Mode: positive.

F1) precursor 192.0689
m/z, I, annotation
61.0137, 214, 
74.0246, 56, C2H4NO2+
84.0443, 40, C4H6NO+
85.0297, 33, 
87.0250, 83, 
98.0602, 814, C5H8NO+
99.0629, 40, 
102.0554, 227, C4H8NO2+
104.0536, 682, C4H10NS+
107.0506, 37, 
133.0316, 999, C5H9O2S+
134.0352, 32, 
135.0428, 117, 
144.0660, 573, C6H10NO3+
145.0692, 39, 
150.0585, 150, C5H12NO2S+
ID: Tentative: N-acetyl-dl-methionine (C7H13NO3S, [M+H]+), CSCCC(NC(C)=O)C(=O)O, or a close isomer. Alternative with the same formula: CCCC(=O)NC(CS)C(=O)O. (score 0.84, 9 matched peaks). RT 1.1 min.

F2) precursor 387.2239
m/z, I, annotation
60.0470, 24, 
70.0665, 270, 
71.0695, 26, 
86.0590, 32, 
87.0554, 68, C3H7N2O+
131.0819, 300, C5H11N2O2+
132.0868, 39, 
141.1020, 31, 
159.0762, 53, C6H11N2O3+
183.1485, 53, C10H19N2O+
229.1543, 999, C11H21N2O3+
230.1563, 137, 
231.1639, 24, 
ID: C17H31N4O6+; most likely C17H30N4O6 as [M+H]+. No structure assigned. Confidence 0.99. RT 1.9 min.
Structure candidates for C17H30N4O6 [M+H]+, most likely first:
CC(C)CC(NC(=O)C1CCCN1C(=O)C(C)NC(=O)C(N)CO)C(=O)O (in silico): 0.05
CCC(C)C(NC(=O)C1CCCN1C(=O)C(C)NC(=O)C(N)CO)C(=O)O (in silico): 0.05
something else: 0.90

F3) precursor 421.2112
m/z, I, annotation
60.0458, 14, 
84.0817, 15, 
86.0968, 146, C5H12N+
102.0542, 21, 
104.0536, 22, 
120.0796, 15, 
127.0900, 20, 
128.1065, 50, C7H14NO+
133.0302, 54, 
147.1125, 14, 
150.0583, 377, C5H12NO2S+
157.1362, 33, 
173.0923, 47, C7H13N2O3+
173.1284, 999, C8H17N2O2+
174.1335, 63, 
175.0880, 26, 
175.1336, 19, 
185.0993, 14, 
185.1283, 25, 
201.1224, 222, C9H17N2O3+
202.1228, 32, 
203.0865, 15, 
221.0945, 101, 
222.0979, 23, 
272.1650, 28, 
ID: C17H33N4O6S+; most likely C17H32N4O6S as [M+H]+. No structure assigned. Likely class: Polypeptides. Confidence 0.99. RT 3.2 min.

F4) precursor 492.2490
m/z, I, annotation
86.0959, 88, C5H12N+
104.0522, 166, C4H10NS+
127.0867, 170, C6H11N2O+
128.1087, 52, 
157.1375, 53, 
173.1016, 87, 
173.1280, 999, C8H17N2O2+
174.1349, 84, C6H16N5O+
175.0901, 264, C7H15N2OS+
197.1289, 50, C10H17N2O2+
201.1236, 933, C9H17N2O3+
202.1277, 52, 
203.0827, 168, 
211.1424, 54, 
221.0938, 115, 
244.1685, 64, 
272.1603, 350, C12H22N3O4+
273.1653, 77, 
292.1405, 52, 
341.2158, 115, 
ID: C20H38N5O7S+; most likely C20H37N5O7S as [M+H]+. No structure assigned. Likely class: Carboxylic acids and derivatives. Confidence 0.99. RT 3.2 min.

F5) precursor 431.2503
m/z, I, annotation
69.0715, 14, 
86.0970, 663, C5H12N+
87.1004, 40, 
99.0551, 24, 
114.0557, 19, 
116.0352, 16, 
132.1019, 523, C6H14NO2+
133.1045, 41, 
141.0662, 103, C6H9N2O2+
142.0682, 13, 
156.1031, 28, 
157.1333, 144, C8H17N2O+
159.0764, 717, C6H11N2O3+
160.0785, 58, 
170.0441, 18, 
183.1133, 143, C9H15N2O2+
184.1159, 30, 
185.1274, 15, 
187.0708, 395, C7H11N2O4+
188.0742, 32, 
201.1234, 655, C9H17N2O3+
202.1266, 52, 
203.1397, 399, C9H19N2O3+
204.1419, 38, 
229.1182, 999, C10H17N2O4+
230.1199, 99, 
231.1245, 14, 
237.1254, 20, 
241.1194, 14, 
254.1499, 72, C12H20N3O3+
272.1592, 18, 
283.1244, 23, 
300.1554, 129, C13H22N3O5+
301.1577, 26, 
318.1671, 66, 
367.2342, 27, 
ID: C19H35N4O7+; most likely C19H34N4O7 as [M+H]+. No structure assigned. Confidence 1.00. RT 3.4 min.

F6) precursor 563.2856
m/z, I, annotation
86.0969, 50, C5H12N+
104.0530, 58, C4H10NS+
127.0854, 72, 
161.0925, 198, C6H13N2O3+
173.1284, 695, C8H17N2O2+
174.1308, 65, 
175.0899, 313, C7H15N2OS+
176.0922, 21, 
185.1273, 25, 
199.1418, 28, 
201.1234, 999, C9H17N2O3+
202.1272, 102, 
203.0850, 369, 
204.0874, 41, 
227.1379, 43, 
254.1509, 57, 
272.1109, 42, C16H18NOS+
272.1606, 966, C12H22N3O4+
273.1628, 143, 
274.1224, 68, 
292.1335, 127, 
298.1782, 33, 
316.1667, 20, 
327.2020, 36, 
343.1416, 34, 
343.1957, 57, 
361.1538, 19, 
363.1701, 41, C14H27N4O5S+
375.2066, 42, C16H31N4O4S+
385.1914, 25, 
398.2421, 17, 
403.1992, 94, 
404.2043, 26, 
446.2426, 46, C19H36N5O5S+
456.2246, 27, 
474.2416, 50, 
ID: C23H43N6O8S+; most likely C23H42N6O8S as [M+H]+. No structure assigned. Confidence 0.98. RT 3.4 min.

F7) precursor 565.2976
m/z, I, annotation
86.0970, 454, C5H12N+
136.0757, 163, C8H10NO+
143.1179, 295, C7H15N2O+
157.0970, 230, C7H13N2O2+
165.0546, 102, C9H9O3+
171.1126, 237, C8H15N2O2+
182.0812, 249, C9H12NO3+
200.1393, 70, C9H18N3O2+
216.0647, 180, C12H10NO3+
228.1340, 275, C10H18N3O3+
233.0918, 67, C12H13N2O3+
237.0869, 376, C11H13N2O4+
242.1859, 59, C12H24N3O2+
250.1180, 169, C12H16N3O3+
251.1042, 91, C13H11N6+
261.0867, 74, C13H13N2O4+
262.0706, 532, C13H12NO5+
263.0744, 85, 
270.1811, 206, C13H24N3O3+
275.1389, 145, C15H19N2O3+
278.1132, 83, C13H16N3O4+
279.0974, 684, C13H15N2O5+
280.1009, 117, 
285.1558, 235, C12H21N4O4+
286.1400, 234, C12H20N3O5+
296.1239, 999, C13H18N3O5+
297.1266, 142, 
339.2012, 114, 
356.2308, 62, 
384.2245, 253, C17H30N5O5+
385.2094, 249, 
409.2086, 77, C19H29N4O6+
435.1885, 64, C20H27N4O7+
520.2785, 97, C25H38N5O7+
547.2869, 59, C26H39N6O7+
565.2969, 175, precursor
ID: C26H41N6O8+; most likely C26H40N6O8 as [M+H]+. No structure assigned. Confidence 0.98. RT 3.5 min.
Structure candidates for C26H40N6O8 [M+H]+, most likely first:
CC(C)CC(NC(=O)CNC(=O)C(N)C(C)C)C(=O)NC(CC(N)=O)C(=O)NC(Cc1ccc(O)cc1)C(=O)O (in silico): 0.13
something else: 0.87

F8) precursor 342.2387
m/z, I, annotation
70.0665, 166, 
84.0826, 17, 
86.0967, 90, C5H12N+
110.0721, 66, 
120.0811, 33, 
129.1029, 18, 
147.1145, 15, 
156.0780, 23, 
183.1507, 93, 
184.1533, 18, 
211.1418, 33, 
229.1544, 999, C11H21N2O3+
230.1592, 109, 
342.2369, 18, precursor
ID: diprotin A, C17H31N3O4, [M+H]+, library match (level 2). SMILES CCC(C)C(N)C(=O)N1CCCC1C(=O)NC(C(=O)O)C(C)CC Isomers are not excluded. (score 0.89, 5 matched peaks). RT 3.7 min.

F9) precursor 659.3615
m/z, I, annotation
86.0966, 396, C5H12N+
102.0543, 70, C4H8NO2+
132.1026, 58, C6H14NO2+
173.0549, 90, C6H9N2O4+
197.1275, 88, 
201.1226, 77, C9H17N2O3+
203.0981, 50, 
215.1372, 275, 
225.1217, 56, 
229.1176, 35, 
231.0964, 119, C7H13N5O4+•
240.1321, 63, 
243.1337, 512, C11H19N2O4+
244.1381, 52, 
245.1880, 136, C15H23N3+•
246.1905, 37, 
258.1456, 220, C11H20N3O4+
268.1273, 51, 
286.1398, 901, C12H20N3O5+
287.1438, 99, 
302.0969, 131, 
354.2013, 35, 
356.2148, 63, C12H30N5O7+
358.1638, 81, C20H24NO5+
369.1772, 96, 
370.1628, 52, 
387.1875, 285, 
388.1925, 70, 
397.1717, 114, 
415.1821, 999, C17H27N4O8+
416.1827, 222, 
417.1878, 38, 
483.2437, 87, C22H35N4O8+
500.2727, 123, C22H38N5O8+
528.2647, 260, C23H38N5O9+
529.2684, 76, 
ID: C29H51N6O11+; most likely C29H50N6O11 as [M+H]+. No structure assigned. Confidence 0.91. RT 4.2 min.

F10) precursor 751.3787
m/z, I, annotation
86.0970, 315, C5H12N+
136.0748, 365, C8H10NO+
143.1181, 162, C7H15N2O+
157.0978, 141, C7H13N2O2+
171.1103, 180, 
188.0696, 151, C9H8N4O+•
205.0974, 180, C11H13N2O2+
226.1155, 119, C5H16N5O5+
228.1338, 407, C10H18N3O3+
242.1854, 115, C12H24N3O2+
250.1180, 999, C12H16N3O3+
270.1802, 283, 
275.1408, 162, C18H17N3+•
278.1141, 701, 
285.1550, 547, 
339.2024, 285, 
356.2299, 142, C16H30N5O4+
367.1974, 151, 
368.1607, 389, 
369.1606, 118, 
384.2227, 615, 
385.2235, 182, 
420.2232, 175, 
434.2027, 228, C20H28N5O6+
448.2195, 144, C21H30N5O6+
465.1748, 171, 
482.2003, 259, C19H28N7O8+
502.2641, 417, 
503.2719, 138, 
519.2916, 481, 
520.2972, 144, 
530.2601, 176, C26H36N5O7+
547.2872, 600, C26H39N6O7+
548.2825, 180, C25H38N7O7+
734.3525, 179, C37H48N7O9+
751.3771, 883, precursor
ID: C37H51N8O9+; most likely C37H50N8O9 as [M+H]+. No structure assigned. Confidence 0.98. RT 4.2 min.

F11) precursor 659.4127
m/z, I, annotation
70.0659, 40, 
86.0969, 75, C5H12N+
120.0809, 157, C8H10N+
141.1024, 166, C7H13N2O+
169.0970, 918, C8H13N2O2+
170.0985, 79, 
171.1131, 31, 
183.1492, 208, C10H19N2O+
201.1222, 36, 
211.1444, 534, C11H19N2O2+
212.1464, 70, 
219.1487, 108, C13H19N2O+
240.1703, 144, C12H22N3O2+
247.1429, 141, 
254.1844, 34, 
264.1709, 34, 
268.1654, 999, C13H22N3O3+
269.1691, 172, 
279.1694, 241, C15H23N2O3+
280.1725, 54, 
282.1810, 974, C14H24N3O3+
283.1854, 192, 
353.2561, 412, 
354.2579, 109, 
378.2380, 73, C20H32N3O4+
381.2502, 545, C19H33N4O4+
382.2525, 97, 
387.2383, 139, 
415.2336, 251, C22H31N4O4+
416.2383, 73, 
500.3248, 122, 
528.3185, 153, C28H42N5O5+
529.3203, 60, 
546.3285, 342, C28H44N5O6+
547.3306, 126, 
659.4130, 784, precursor
ID: C34H55N6O7+; most likely C34H54N6O7 as [M+H]+. No structure assigned. Confidence 0.99. RT 4.6 min.

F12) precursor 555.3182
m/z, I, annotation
86.0972, 205, C5H12N+
119.0486, 11, 
120.0813, 35, 
136.0753, 999, C8H10NO+
137.0788, 82, 
166.0862, 112, C9H12NO2+
199.1799, 115, C11H23N2O+
200.1864, 18, 
227.1743, 57, C12H23N2O2+
233.1668, 14, 
235.1418, 11, 
249.1593, 907, C14H21N2O2+
250.1623, 133, 
251.1641, 13, 
277.1544, 551, C15H21N2O3+
278.1564, 85, 
279.1699, 297, C15H23N2O3+
280.1750, 56, 
390.2393, 29, 
391.2471, 12, 
ID: Composition C30H43N4O6+; not identified further. Confidence 1.00. RT 4.6 min.

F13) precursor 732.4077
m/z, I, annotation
86.0977, 88, 
120.0810, 128, C8H10N+
141.1010, 100, 
169.0970, 676, C8H13N2O2+
183.1483, 144, C10H19N2O+
188.0714, 75, C11H10NO2+
201.1207, 53, 
205.0972, 176, C11H13N2O2+
211.1436, 424, C11H19N2O2+
212.1480, 63, 
219.1511, 179, 
220.1546, 45, 
240.1725, 109, 
247.1435, 151, C14H19N2O2+
264.1704, 50, C14H22N3O2+
268.1653, 868, C13H22N3O3+
269.1692, 172, 
282.1809, 999, C14H24N3O3+
283.1838, 150, 
352.1632, 293, 
353.1654, 77, 
353.2564, 419, 
354.2565, 121, C24H34O2+•
381.2510, 733, 
382.2506, 164, 
387.2389, 165, 
415.2330, 359, C22H31N4O4+
416.2405, 104, 
451.2294, 61, C20H31N6O6+
500.3242, 116, C27H42N5O4+
501.3252, 63, C36H41N2+
528.3179, 235, C28H42N5O5+
529.3235, 77, 
619.3250, 254, 
620.3253, 117, 
732.4074, 964, precursor
ID: C39H54N7O7+; most likely C39H53N7O7 as [M+H]+. No structure assigned. Confidence 0.99. RT 4.7 min.

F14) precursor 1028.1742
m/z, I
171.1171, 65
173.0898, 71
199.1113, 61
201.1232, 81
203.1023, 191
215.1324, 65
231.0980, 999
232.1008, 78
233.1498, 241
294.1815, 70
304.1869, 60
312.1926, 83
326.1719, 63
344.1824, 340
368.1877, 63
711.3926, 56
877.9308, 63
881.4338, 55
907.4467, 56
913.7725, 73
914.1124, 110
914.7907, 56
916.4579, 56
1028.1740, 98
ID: Not annotated. RT 5.0 min.

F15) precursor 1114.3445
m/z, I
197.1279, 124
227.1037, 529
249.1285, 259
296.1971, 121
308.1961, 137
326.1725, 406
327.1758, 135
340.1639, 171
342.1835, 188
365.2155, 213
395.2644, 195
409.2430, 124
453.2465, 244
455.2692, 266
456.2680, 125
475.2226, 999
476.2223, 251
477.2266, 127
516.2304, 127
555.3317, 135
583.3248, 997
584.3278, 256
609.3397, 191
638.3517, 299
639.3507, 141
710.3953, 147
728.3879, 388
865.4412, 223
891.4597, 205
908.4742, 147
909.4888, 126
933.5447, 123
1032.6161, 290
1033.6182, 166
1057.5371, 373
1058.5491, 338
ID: Unknown. RT 5.4 min.

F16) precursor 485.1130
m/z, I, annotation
225.0636, 57, 
227.0394, 77, 
283.0460, 45, C14H7F3N2Na+
301.0566, 50, C14H9F3N2NaO+
485.1130, 999, precursor
ID: Composition C23H21F3N2NaO3S+; not identified further. This ion alone may not settle the call. Confidence 0.90. RT 8.3 min.

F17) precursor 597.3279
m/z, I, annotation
257.0215, 63, 
341.3039, 185, C21H41O3+
342.3070, 80, 
381.2979, 39, C21H42NaO4+
493.3151, 52, 
509.3098, 102, 
510.3123, 41, 
555.3082, 79, 
597.3251, 999, precursor
ID: C29H50NaO11+; most likely C29H50O11 as [M+Na]+. No structure assigned. Confidence 0.97. RT 9.1 min.
Structure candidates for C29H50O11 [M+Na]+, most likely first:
CCCCCCCCCCCCCCCCCC(=O)OCC(O)COC(=O)C(OC(C)=O)C(OC(C)=O)C(=O)O: 0.27
CCCCCCCCCCCCCCCCCC(=O)OCC(O)COC(=O)C(OC(C)=O)C(OCC=O)C(=O)O: 0.10
CCCCCCCCCCCCCCCCCC(=O)OCC(CO)OC(=O)C(OC(C)=O)C(OC(C)=O)C(=O)O: 0.06
something else: 0.57

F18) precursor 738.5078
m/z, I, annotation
95.0862, 24, 
109.0998, 30, 
121.0999, 39, 
133.1032, 25, 
135.1180, 56, 
147.1180, 29, 
149.1312, 34, 
159.1175, 22, 
161.1323, 31, 
163.1477, 32, 
173.1345, 23, 
184.0730, 281, C5H15NO4P+
185.0774, 66, 
261.2193, 51, 
263.2397, 66, 
304.2639, 36, 
306.2793, 89, C20H36NO+
335.2574, 40, 
337.2705, 24, 
597.4889, 999, C39H65O4+
598.4902, 579, 
599.4963, 145, 
601.5280, 26, 
735.5693, 63, 
ID: Composition C41H73NO8P+; not identified further. Likely class: Glycerophospholipids. Confidence 1.00. RT 10.1 min.

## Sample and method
Source given for the study: food metagenome
Instrument: maXis
Extract: ethanol-water
Method: C18 reverse phase, positive ESI, maXis Impact HD
Material: food
Data set: GFOP - Food - Plate1-26;28
